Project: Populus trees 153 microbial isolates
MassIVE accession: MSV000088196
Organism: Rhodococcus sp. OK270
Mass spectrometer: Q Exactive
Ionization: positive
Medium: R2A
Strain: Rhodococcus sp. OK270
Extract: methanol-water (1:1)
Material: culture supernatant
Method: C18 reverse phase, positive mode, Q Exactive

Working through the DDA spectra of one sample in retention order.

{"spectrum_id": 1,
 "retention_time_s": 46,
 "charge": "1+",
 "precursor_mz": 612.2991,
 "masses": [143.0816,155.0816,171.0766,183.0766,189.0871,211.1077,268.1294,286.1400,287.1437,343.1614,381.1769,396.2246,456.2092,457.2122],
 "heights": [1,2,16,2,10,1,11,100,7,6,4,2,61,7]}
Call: Unassigned.

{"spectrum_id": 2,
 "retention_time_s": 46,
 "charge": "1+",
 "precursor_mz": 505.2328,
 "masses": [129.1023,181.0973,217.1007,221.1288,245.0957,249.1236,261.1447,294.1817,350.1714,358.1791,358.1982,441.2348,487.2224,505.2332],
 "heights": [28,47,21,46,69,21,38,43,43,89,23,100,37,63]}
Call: Ion C21H37N4O8S+, likely [M+H]+ of C21H36N4O8S; structure open. Class: Polypeptides. Estimated probability 0.97.
Assigned peaks: 181.0973 C9H13N2O2+; 221.1288 C12H17N2O2+; 249.1236 C13H17N2O3+; 261.1447 C11H21N2O5+; 294.1817 C15H24N3O3+; 350.1714 C17H24N3O5+; 358.1791 C16H28N3O4S+; 358.1982 C16H28N3O6+; 441.2348 C20H33N4O7+ loss of CH4OS; 487.2224 C21H35N4O7S+ loss of H2O; 505.2332 C21H37N4O8S+ (precursor)

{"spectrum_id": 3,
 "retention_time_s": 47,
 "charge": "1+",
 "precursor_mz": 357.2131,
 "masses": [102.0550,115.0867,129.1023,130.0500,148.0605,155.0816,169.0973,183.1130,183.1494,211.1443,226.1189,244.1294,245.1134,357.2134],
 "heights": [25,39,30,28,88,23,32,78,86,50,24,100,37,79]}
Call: The ion is C16H29N4O5+. Estimated probability 0.99.
Assigned peaks: 102.0550 C4H8NO2+; 115.0867 C5H11N2O+; 130.0500 C5H8NO3+; 148.0605 C5H10NO4+; 155.0816 C7H11N2O2+; 169.0973 C8H13N2O2+; 183.1130 C9H15N2O2+; 183.1494 C10H19N2O+; 211.1443 C11H19N2O2+; 226.1189 C10H16N3O3+; 244.1294 C10H18N3O4+; 245.1134 C10H17N2O5+; 357.2134 C16H29N4O5+ (precursor)

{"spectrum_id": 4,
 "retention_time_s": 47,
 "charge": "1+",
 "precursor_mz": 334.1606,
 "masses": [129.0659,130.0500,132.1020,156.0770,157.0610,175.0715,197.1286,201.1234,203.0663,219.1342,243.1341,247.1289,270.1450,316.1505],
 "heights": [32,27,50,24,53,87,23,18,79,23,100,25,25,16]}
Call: Ion C13H24N3O7+, likely [M+H]+ of C13H23N3O7; structure open. Estimated probability 0.99.
Assigned peaks: 129.0659 C5H9N2O2+; 130.0500 C5H8NO3+; 132.1020 C6H14NO2+; 156.0770 C6H10N3O2+; 157.0610 C6H9N2O3+; 175.0715 C6H11N2O4+; 197.1286 C10H17N2O2+; 201.1234 C9H17N2O3+; 203.0663 C7H11N2O5+; 219.1342 C9H19N2O4+; 243.1341 C11H19N2O4+ loss of C2H5NO3; 247.1289 C10H19N2O5+ loss of C3H5NO2; 270.1450 C12H20N3O4+ loss of CH2O2 + H2O; 316.1505 C13H22N3O6+ loss of H2O

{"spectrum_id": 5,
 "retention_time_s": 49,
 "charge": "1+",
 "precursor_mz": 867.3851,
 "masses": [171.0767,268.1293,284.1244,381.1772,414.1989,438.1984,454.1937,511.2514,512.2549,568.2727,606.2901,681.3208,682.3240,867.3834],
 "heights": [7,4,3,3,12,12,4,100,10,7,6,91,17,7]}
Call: No confident match or formula.

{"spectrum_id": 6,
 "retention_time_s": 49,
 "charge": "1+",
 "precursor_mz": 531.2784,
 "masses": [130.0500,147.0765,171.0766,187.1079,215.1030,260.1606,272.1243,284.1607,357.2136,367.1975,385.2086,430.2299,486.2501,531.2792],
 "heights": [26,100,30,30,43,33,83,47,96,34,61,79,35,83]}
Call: Ion C22H39N6O9+, likely [M+H]+ of C22H38N6O9; structure open. Estimated probability 0.97.
Assigned peaks: 130.0500 C5H8NO3+; 147.0765 C5H11N2O3+; 171.0766 C7H11N2O3+; 187.1079 C8H15N2O3+; 215.1030 C9H15N2O4+; 260.1606 C11H22N3O4+; 272.1243 C11H18N3O5+; 284.1607 C13H22N3O4+; 385.2086 C17H29N4O6+; 430.2299 C18H32N5O7+; 531.2792 C22H39N6O9+ (precursor)

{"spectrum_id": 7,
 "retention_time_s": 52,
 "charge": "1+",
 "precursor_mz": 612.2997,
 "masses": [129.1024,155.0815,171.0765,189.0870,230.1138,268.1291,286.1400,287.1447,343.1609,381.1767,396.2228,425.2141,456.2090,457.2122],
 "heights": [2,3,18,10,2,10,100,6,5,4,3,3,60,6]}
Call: Not annotated.

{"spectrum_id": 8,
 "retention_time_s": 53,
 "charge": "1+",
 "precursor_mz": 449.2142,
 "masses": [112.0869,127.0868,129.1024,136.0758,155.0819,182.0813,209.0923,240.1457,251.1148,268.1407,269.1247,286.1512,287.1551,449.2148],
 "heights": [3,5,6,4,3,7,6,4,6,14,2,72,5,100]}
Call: Ion C20H29N6O6+, likely [M+H]+ of C20H28N6O6; structure open. Estimated probability 0.96.
Assigned peaks: 127.0868 C6H11N2O+; 136.0758 C8H10NO+; 155.0819 C7H11N2O2+; 182.0813 C9H12NO3+; 209.0923 C10H13N2O3+; 240.1457 C10H18N5O2+; 251.1148 C11H15N4O3+; 268.1407 C11H18N5O3+; 286.1512 C11H20N5O4+; 449.2148 C20H29N6O6+ (precursor)

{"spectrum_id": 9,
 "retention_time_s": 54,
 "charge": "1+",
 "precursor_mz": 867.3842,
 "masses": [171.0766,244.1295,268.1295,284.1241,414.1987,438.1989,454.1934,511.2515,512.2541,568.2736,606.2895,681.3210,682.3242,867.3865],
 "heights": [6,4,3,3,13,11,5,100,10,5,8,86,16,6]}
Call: Unassigned.

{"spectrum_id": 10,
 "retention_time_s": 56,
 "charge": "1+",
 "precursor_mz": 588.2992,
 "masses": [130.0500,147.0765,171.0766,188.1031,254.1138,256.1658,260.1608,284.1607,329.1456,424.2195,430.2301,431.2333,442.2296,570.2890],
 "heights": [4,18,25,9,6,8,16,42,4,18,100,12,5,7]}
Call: Ion C24H42N7O10+, likely [M+H]+ of C24H41N7O10; structure open. Class: Carboxylic acids and derivatives. Estimated probability 0.91.
Assigned peaks: 147.0765 C5H11N2O3+; 171.0766 C7H11N2O3+; 188.1031 C7H14N3O3+; 254.1138 C11H16N3O4+; 256.1658 C12H22N3O3+; 260.1608 C11H22N3O4+; 284.1607 C13H22N3O4+; 430.2301 C18H32N5O7+; 442.2296 C19H32N5O7+; 570.2890 C24H40N7O9+ loss of H2O

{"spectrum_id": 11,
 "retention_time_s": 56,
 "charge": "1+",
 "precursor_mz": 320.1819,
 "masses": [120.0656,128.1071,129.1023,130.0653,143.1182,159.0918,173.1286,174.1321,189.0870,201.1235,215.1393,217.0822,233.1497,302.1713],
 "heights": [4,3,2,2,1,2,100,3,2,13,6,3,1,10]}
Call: Ion C13H26N3O6+, likely [M+H]+ of C13H25N3O6; structure open. Estimated probability 1.00.
Candidates for C13H25N3O6 [M+H]+, with the chance of each: Ser-Leu-Thr, CC(C)CC(NC(=O)C(N)CO)C(=O)NC(C(=O)O)C(C)O 6%; Ser-Ile-Thr, CCC(C)C(NC(=O)C(N)CO)C(=O)NC(C(=O)O)C(C)O 4%; none of these 90%
Assigned peaks: 173.1286 C8H17N2O2+; 201.1235 C9H17N2O3+; 215.1393 C10H19N2O3+; 302.1713 C13H24N3O5+ loss of H2O

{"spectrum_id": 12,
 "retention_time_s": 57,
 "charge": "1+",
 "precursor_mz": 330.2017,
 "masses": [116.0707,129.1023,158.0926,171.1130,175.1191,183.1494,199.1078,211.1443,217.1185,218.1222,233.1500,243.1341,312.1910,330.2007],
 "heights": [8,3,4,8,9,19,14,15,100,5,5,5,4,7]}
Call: Ion C15H28N3O5+, likely [M+H]+ of C15H27N3O5; structure open. Class: Carboxylic acids and derivatives. Estimated probability 1.00.
Candidates for C15H27N3O5 [M+H]+, with the chance of each: Ile-Pro-Thr, CCC(C)C(N)C(=O)N1CCCC1C(=O)NC(C(=O)O)C(C)O 24%; Leu-Pro-Thr, CC(C)CC(N)C(=O)N1CCCC1C(=O)NC(C(=O)O)C(C)O 8%; none of these 68%
Assigned peaks: 116.0707 C5H10NO2+; 171.1130 C8H15N2O2+; 183.1494 C10H19N2O+; 199.1078 C9H15N2O3+; 211.1443 C11H19N2O2+; 217.1185 C9H17N2O4+; 233.1500 C10H21N2O4+ loss of C5H7NO; 243.1341 C11H19N2O4+ loss of C4H9NO; 312.1910 C15H26N3O4+ loss of H2O; 330.2007 C15H28N3O5+ (precursor)

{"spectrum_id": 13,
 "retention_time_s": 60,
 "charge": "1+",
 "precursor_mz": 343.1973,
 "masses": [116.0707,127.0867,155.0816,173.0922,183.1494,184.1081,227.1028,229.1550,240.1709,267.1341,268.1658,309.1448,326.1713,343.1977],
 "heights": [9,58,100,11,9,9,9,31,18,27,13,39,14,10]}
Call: Ion C15H27N4O5+, likely [M+H]+ of C15H26N4O5; structure open. Class: Polypeptides. Estimated probability 0.96.
Assigned peaks: 116.0707 C5H10NO2+; 127.0867 C6H11N2O+; 155.0816 C7H11N2O2+; 173.0922 C7H13N2O3+; 183.1494 C10H19N2O+; 184.1081 C8H14N3O2+; 227.1028 C10H15N2O4+; 229.1550 C11H21N2O3+; 240.1709 C12H22N3O2+; 267.1341 C13H19N2O4+ loss of C2H8N2O; 268.1658 C13H22N3O3+ loss of C2H5NO2; 326.1713 C15H24N3O5+ loss of NH3; 343.1977 C15H27N4O5+ (precursor)

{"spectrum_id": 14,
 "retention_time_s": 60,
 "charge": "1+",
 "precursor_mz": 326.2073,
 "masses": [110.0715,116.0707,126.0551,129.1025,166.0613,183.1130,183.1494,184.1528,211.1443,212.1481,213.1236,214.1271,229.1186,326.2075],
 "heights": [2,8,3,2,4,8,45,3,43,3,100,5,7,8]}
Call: The ion is C16H28N3O4+. Class: Polypeptides. Estimated probability 1.00.
Assigned peaks: 116.0707 C5H10NO2+; 166.0613 C7H8N3O2+; 183.1130 C9H15N2O2+; 183.1494 C10H19N2O+; 211.1443 C11H19N2O2+; 213.1236 C10H17N2O3+; 229.1186 C10H17N2O4+ loss of C6H11N; 326.2075 C16H28N3O4+ (precursor)

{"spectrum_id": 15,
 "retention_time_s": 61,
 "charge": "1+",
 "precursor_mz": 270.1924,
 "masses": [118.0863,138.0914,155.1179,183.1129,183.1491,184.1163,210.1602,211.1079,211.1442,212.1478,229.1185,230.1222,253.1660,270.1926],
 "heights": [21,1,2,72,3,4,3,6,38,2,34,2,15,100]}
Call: Ion C12H24N5O2+, likely [M+H]+ of C12H23N5O2; structure open. Class: Carboxylic acids and derivatives. Estimated probability 0.96.
Candidates for C12H23N5O2 [M+H]+, with the chance of each: cyclo(L-Leu-Arg), CC(C)CC1NC(=O)C(CCCNC(=N)N)NC1=O 50%; CCC(C)C1NC(=O)C(CCCNC(=N)N)NC1=O (in silico) 6%; none of these 44%
Assigned peaks: 118.0863 C5H12NO2+; 183.1129 C9H15N2O2+ loss of C3H9N3; 183.1491 C10H19N2O+ loss of C2H5N3O; 210.1602 C11H20N3O+ loss of CH4N2O; 211.1442 C11H19N2O2+ loss of CH5N3; 253.1660 C12H21N4O2+ loss of NH3; 270.1926 C12H24N5O2+ (precursor)

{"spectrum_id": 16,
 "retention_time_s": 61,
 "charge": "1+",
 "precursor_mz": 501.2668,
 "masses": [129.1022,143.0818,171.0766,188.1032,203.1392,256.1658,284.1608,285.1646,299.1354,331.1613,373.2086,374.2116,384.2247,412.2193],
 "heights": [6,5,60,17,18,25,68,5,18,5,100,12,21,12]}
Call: Ion C21H37N6O8+, likely [M+H]+ of C21H36N6O8; structure open. Estimated probability 0.91.
Assigned peaks: 143.0818 C6H11N2O2+; 171.0766 C7H11N2O3+; 188.1032 C7H14N3O3+; 203.1392 C9H19N2O3+; 256.1658 C12H22N3O3+; 284.1608 C13H22N3O4+; 299.1354 C12H19N4O5+; 331.1613 C13H23N4O6+; 373.2086 C16H29N4O6+; 384.2247 C17H30N5O5+; 412.2193 C18H30N5O6+ loss of C3H7NO2

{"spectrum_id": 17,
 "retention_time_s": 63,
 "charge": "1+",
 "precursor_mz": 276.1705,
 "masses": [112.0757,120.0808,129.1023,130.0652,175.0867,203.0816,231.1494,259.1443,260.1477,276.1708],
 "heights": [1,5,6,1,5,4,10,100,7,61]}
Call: Ion C15H22N3O2+, likely [M+H]+ of C15H21N3O2; structure open. Class: Carboxylic acids and derivatives. Estimated probability 0.72.
Candidates for C15H21N3O2 [M+H]+, with the chance of each: 3-(4-aminobutyl)-6-benzylpiperazine-2,5-dione, NCCCCC1NC(=O)C(Cc2ccccc2)NC1=O 39%; none of these 61%
Assigned peaks: 120.0808 C8H10N+; 175.0867 C10H11N2O+; 231.1494 C14H19N2O+ loss of CH3NO; 259.1443 C15H19N2O2+ loss of NH3; 276.1708 C15H22N3O2+ (precursor)

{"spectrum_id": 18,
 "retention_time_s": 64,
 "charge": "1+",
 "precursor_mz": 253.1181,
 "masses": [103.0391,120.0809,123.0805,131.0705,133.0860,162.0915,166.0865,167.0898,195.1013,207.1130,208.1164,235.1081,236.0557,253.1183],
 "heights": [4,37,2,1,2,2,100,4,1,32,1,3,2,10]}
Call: Formula C12H16N2O4, ion [M+H]+. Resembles Ser-phe (NC(CO)C(=O)NC(Cc1ccccc1)C(=O)O) but not peak for peak; possibly an isomer. Belongs to Organic acids and derivatives > Carboxylic acids and derivatives.
Assigned peaks: 120.0809 C8H10N+; 162.0915 C10H12NO+ loss of C2H5NO3; 166.0865 C9H12NO2+ loss of C3H5NO2; 207.1130 C11H15N2O2+ loss of CH2O2; 235.1081 C12H15N2O3+ loss of H2O; 253.1183 C12H17N2O4+ (precursor)

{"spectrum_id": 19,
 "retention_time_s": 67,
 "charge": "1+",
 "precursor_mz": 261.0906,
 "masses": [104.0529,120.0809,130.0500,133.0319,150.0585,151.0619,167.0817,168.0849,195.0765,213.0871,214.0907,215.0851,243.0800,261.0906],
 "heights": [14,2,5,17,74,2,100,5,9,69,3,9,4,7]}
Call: C10H16N2O4S, seen as [M+H]+. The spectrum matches PyroGlu-Met, CSCCC(NC(=O)C1CCC(=O)N1)C(=O)O (MSI level 2). Compound class: Organic acids and derivatives / Carboxylic acids and derivatives.
Assigned peaks: 104.0529 C4H10NS+; 120.0809 C8H10N+; 130.0500 C5H8NO3+; 133.0319 C5H9O2S+ from *C(CCSC)C(=O)O; 150.0585 C5H12NO2S+ from *NC(CCSC)C(=O)O; 167.0817 C8H11N2O2+ loss of C2H6O2S; 195.0765 C9H11N2O3+ loss of CH6OS; 213.0871 C9H13N2O4+ loss of CH4S; 215.0851 C9H15N2O2S+ loss of CH2O2; 243.0800 C10H15N2O3S+ loss of H2O; 261.0906 C10H17N2O4S+ (precursor)

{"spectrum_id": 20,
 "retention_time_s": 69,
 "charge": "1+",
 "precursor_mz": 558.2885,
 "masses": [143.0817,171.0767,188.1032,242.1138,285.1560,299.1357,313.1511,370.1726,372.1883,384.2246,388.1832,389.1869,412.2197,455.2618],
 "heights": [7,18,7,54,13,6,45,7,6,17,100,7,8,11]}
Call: Ion C23H40N7O9+, likely [M+H]+ of C23H39N7O9; structure open. Estimated probability 0.91.
Assigned peaks: 143.0817 C6H11N2O2+; 171.0767 C7H11N2O3+; 188.1032 C7H14N3O3+; 242.1138 C10H16N3O4+; 285.1560 C12H21N4O4+; 299.1357 C12H19N4O5+; 313.1511 C13H21N4O5+; 370.1726 C15H24N5O6+; 372.1883 C15H26N5O6+; 388.1832 C15H26N5O7+; 412.2197 C18H30N5O6+; 455.2618 C20H35N6O6+

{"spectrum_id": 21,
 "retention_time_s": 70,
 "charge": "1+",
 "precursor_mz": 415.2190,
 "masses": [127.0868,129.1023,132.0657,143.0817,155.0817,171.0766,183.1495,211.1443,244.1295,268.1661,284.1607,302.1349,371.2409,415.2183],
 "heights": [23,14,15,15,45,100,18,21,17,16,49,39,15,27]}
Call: Ion C18H31N4O7+, likely [M+H]+ of C18H30N4O7; structure open. Estimated probability 0.97.
Assigned peaks: 127.0868 C6H11N2O+; 132.0657 C5H10NO3+; 143.0817 C6H11N2O2+; 155.0817 C7H11N2O2+; 171.0766 C7H11N2O3+; 183.1495 C10H19N2O+; 211.1443 C11H19N2O2+; 244.1295 C10H18N3O4+; 268.1661 C13H22N3O3+; 284.1607 C13H22N3O4+; 302.1349 C12H20N3O6+; 415.2183 C18H31N4O7+ (precursor)

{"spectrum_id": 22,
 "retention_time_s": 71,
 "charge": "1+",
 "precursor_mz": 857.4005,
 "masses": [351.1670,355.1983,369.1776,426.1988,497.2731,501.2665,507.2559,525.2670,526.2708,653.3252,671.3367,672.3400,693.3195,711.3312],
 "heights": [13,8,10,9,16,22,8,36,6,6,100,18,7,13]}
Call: No annotation.

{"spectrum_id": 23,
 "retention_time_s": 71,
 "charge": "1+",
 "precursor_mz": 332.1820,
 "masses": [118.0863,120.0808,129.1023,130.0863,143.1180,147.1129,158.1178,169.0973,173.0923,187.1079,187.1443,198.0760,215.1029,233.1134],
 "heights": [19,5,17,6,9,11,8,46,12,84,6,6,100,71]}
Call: Ion C14H26N3O6+, likely [M+H]+ of C14H25N3O6; structure open. Estimated probability 0.99.
Assigned peaks: 118.0863 C5H12NO2+; 120.0808 C8H10N+; 130.0863 C6H12NO2+; 143.1180 C7H15N2O+; 147.1129 C6H15N2O2+; 158.1178 C8H16NO2+; 169.0973 C8H13N2O2+; 173.0923 C7H13N2O3+; 187.1079 C8H15N2O3+; 187.1443 C9H19N2O2+; 198.0760 C9H12NO4+; 215.1029 C9H15N2O4+; 233.1134 C9H17N2O5+ loss of C5H9NO

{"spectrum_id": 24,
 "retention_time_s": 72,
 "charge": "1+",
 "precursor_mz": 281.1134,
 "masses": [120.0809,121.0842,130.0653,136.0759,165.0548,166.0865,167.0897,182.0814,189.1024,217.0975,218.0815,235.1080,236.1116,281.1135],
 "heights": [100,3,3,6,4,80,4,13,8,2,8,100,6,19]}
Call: [M+H]+ of C13H16N2O5. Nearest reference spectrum Asp-Phe, NC(CC(=O)O)C(O)=NC(Cc1ccccc1)C(=O)O; the fit is partial, so an isomer is as likely. (Organic acids and derivatives > Carboxylic acids and derivatives).
Assigned peaks: 120.0809 C8H10N+; 130.0653 C9H8N+; 166.0865 C9H12NO2+; 217.0975 C12H13N2O2+ loss of CH2O2 + H2O; 235.1080 C12H15N2O3+ loss of CH2O2; 281.1135 C13H17N2O5+ (precursor)

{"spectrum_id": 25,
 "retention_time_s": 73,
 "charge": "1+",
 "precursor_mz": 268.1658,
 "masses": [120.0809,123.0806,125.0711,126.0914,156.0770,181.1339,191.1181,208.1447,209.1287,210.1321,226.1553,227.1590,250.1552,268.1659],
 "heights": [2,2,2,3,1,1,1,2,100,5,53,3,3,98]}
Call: The ion is C13H22N3O3+. Estimated probability 1.00.
Assigned peaks: 209.1287 C11H17N2O2+ loss of C2H5NO; 226.1553 C11H20N3O2+ loss of C2H2O; 268.1659 C13H22N3O3+ (precursor)

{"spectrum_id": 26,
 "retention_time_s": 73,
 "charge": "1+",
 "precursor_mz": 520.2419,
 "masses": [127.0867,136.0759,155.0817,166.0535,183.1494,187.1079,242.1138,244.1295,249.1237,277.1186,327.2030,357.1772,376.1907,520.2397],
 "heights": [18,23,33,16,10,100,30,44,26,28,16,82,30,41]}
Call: Ion C24H34N5O8+, likely [M+H]+ of C24H33N5O8; structure open. Estimated probability 0.98.
Assigned peaks: 127.0867 C6H11N2O+; 136.0759 C8H10NO+; 155.0817 C7H11N2O2+; 166.0535 C11H6N2+•; 183.1494 C10H19N2O+; 187.1079 C8H15N2O3+; 242.1138 C10H16N3O4+; 244.1295 C10H18N3O4+; 249.1237 C13H17N2O3+; 277.1186 C14H17N2O4+; 327.2030 C15H27N4O4+; 357.1772 C15H25N4O6+; 376.1907 C22H24N4O2+•; 520.2397 C24H34N5O8+ (precursor)

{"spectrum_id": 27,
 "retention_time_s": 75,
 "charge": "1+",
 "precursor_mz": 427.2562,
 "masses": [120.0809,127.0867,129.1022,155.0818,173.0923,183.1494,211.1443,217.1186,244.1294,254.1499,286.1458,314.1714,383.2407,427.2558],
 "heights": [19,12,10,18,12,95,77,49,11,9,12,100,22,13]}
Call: Ion C20H35N4O6+, likely [M+H]+ of C20H34N4O6; structure open. Class: Polypeptides. Estimated probability 0.98.
Assigned peaks: 120.0809 C8H10N+; 127.0867 C6H11N2O+; 155.0818 C7H11N2O2+; 173.0923 C7H13N2O3+; 183.1494 C10H19N2O+; 211.1443 C11H19N2O2+; 217.1186 C9H17N2O4+; 244.1294 C10H18N3O4+; 254.1499 C12H20N3O3+; 314.1714 C14H24N3O5+; 383.2407 C19H33N3O5+•; 427.2558 C20H35N4O6+ (precursor)

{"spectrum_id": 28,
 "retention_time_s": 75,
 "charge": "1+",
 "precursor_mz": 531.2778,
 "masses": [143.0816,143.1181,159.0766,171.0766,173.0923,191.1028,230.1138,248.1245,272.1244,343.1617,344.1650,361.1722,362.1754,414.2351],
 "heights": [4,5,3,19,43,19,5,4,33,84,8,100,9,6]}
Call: Ion C22H39N6O9+, likely [M+H]+ of C22H38N6O9; structure open. Estimated probability 0.91.
Assigned peaks: 143.0816 C6H11N2O2+; 143.1181 C7H15N2O+; 171.0766 C7H11N2O3+; 173.0923 C7H13N2O3+; 191.1028 C7H15N2O4+; 230.1138 C9H16N3O4+; 248.1245 C9H18N3O5+; 272.1244 C11H18N3O5+; 343.1617 C14H23N4O6+; 361.1722 C14H25N4O7+; 414.2351 C18H32N5O6+

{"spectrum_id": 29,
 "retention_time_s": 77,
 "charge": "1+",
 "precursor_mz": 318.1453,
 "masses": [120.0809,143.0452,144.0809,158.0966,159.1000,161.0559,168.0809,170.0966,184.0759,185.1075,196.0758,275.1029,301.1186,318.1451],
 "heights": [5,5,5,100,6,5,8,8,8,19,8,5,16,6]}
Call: Ion C16H20N3O4+, likely [M+H]+ of C16H19N3O4; structure open. Estimated probability 1.00.
Candidates for C16H19N3O4 [M+H]+, with the chance of each: CC1NC(C(=O)NC(CO)C(=O)O)Cc2c1[nH]c1ccccc21 (in silico) 14%; none of these 86%
Assigned peaks: 120.0809 C8H10N+; 143.0452 C5H7N2O3+; 144.0809 C10H10N+; 158.0966 C11H12N+; 161.0559 C5H9N2O4+; 168.0809 C12H10N+; 170.0966 C12H12N+; 184.0759 C12H10NO+; 185.1075 C12H13N2+; 196.0758 C13H10NO+; 275.1029 C14H15N2O4+ loss of C2H5N; 301.1186 C16H17N2O4+ loss of NH3; 318.1451 C16H20N3O4+ (precursor)

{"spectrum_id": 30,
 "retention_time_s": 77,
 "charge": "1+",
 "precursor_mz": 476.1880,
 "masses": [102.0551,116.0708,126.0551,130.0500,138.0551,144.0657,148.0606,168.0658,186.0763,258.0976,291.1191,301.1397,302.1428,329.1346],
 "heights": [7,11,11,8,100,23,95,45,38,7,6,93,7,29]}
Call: Tentative: (anNAM)-Ae (C19H29N3O11, [M+H]+), CC(=O)NC1C2OCC(O2)C(O)C1OC(C)C(=O)NC(C)C(=O)NC(CCC(=O)O)C(=O)O, or a close isomer. Class: Organic acids and derivatives > Carboxylic acids and derivatives.
Assigned peaks: 102.0551 C4H8NO2+; 116.0708 C5H10NO2+; 126.0551 C6H8NO2+; 130.0500 C5H8NO3+; 138.0551 C7H8NO2+; 144.0657 C6H10NO3+; 148.0606 C5H10NO4+; 168.0658 C8H10NO3+; 186.0763 C8H12NO4+; 258.0976 C11H16NO6+; 301.1397 C13H21N2O6+; 329.1346 C14H21N2O7+

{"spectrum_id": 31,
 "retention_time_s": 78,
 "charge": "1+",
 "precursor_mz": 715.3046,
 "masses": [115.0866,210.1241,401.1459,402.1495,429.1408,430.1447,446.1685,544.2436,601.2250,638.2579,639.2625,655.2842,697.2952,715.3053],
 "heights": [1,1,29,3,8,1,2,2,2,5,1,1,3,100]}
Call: No annotation.

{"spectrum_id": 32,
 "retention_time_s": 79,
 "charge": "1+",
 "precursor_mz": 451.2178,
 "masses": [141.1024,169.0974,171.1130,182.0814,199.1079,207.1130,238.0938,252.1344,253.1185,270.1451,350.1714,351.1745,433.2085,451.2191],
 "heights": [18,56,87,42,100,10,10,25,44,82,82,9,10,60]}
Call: Ion C21H31N4O7+, likely [M+H]+ of C21H30N4O7; structure open. Class: Polypeptides. Estimated probability 1.00.
Candidates for C21H30N4O7 [M+H]+, with the chance of each: CC(NC(=O)C1CCCN1C(=O)C(N)C(C)O)C(=O)NC(Cc1ccc(O)cc1)C(=O)O (in silico) 16%; none of these 84%
Assigned peaks: 141.1024 C7H13N2O+; 169.0974 C8H13N2O2+; 171.1130 C8H15N2O2+; 182.0814 C9H12NO3+; 199.1079 C9H15N2O3+; 207.1130 C11H15N2O2+; 252.1344 C12H18N3O3+; 253.1185 C12H17N2O4+; 270.1451 C12H20N3O4+; 350.1714 C17H24N3O5+; 433.2085 C21H29N4O6+ loss of H2O; 451.2191 C21H31N4O7+ (precursor)

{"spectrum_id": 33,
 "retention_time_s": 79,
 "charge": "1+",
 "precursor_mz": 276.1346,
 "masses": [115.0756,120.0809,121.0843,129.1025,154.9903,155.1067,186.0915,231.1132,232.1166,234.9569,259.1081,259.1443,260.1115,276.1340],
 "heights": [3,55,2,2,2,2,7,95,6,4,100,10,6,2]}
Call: The ion is C14H18N3O3+. Class: Carboxylic acids and derivatives. Estimated probability 1.00.
Candidates for C14H17N3O3 [M+H]+, with the chance of each: Cyclo(S-Phe-S-Gln), NC(=O)CCC1NC(=O)C(Cc2ccccc2)NC1=O 30%; none of these 70%
Assigned peaks: 120.0809 C8H10N+; 186.0915 C12H12NO+ loss of C2H6N2O2; 231.1132 C13H15N2O2+ loss of CH3NO; 259.1081 C14H15N2O3+ loss of NH3; 276.1340 C14H18N3O3+ (precursor)
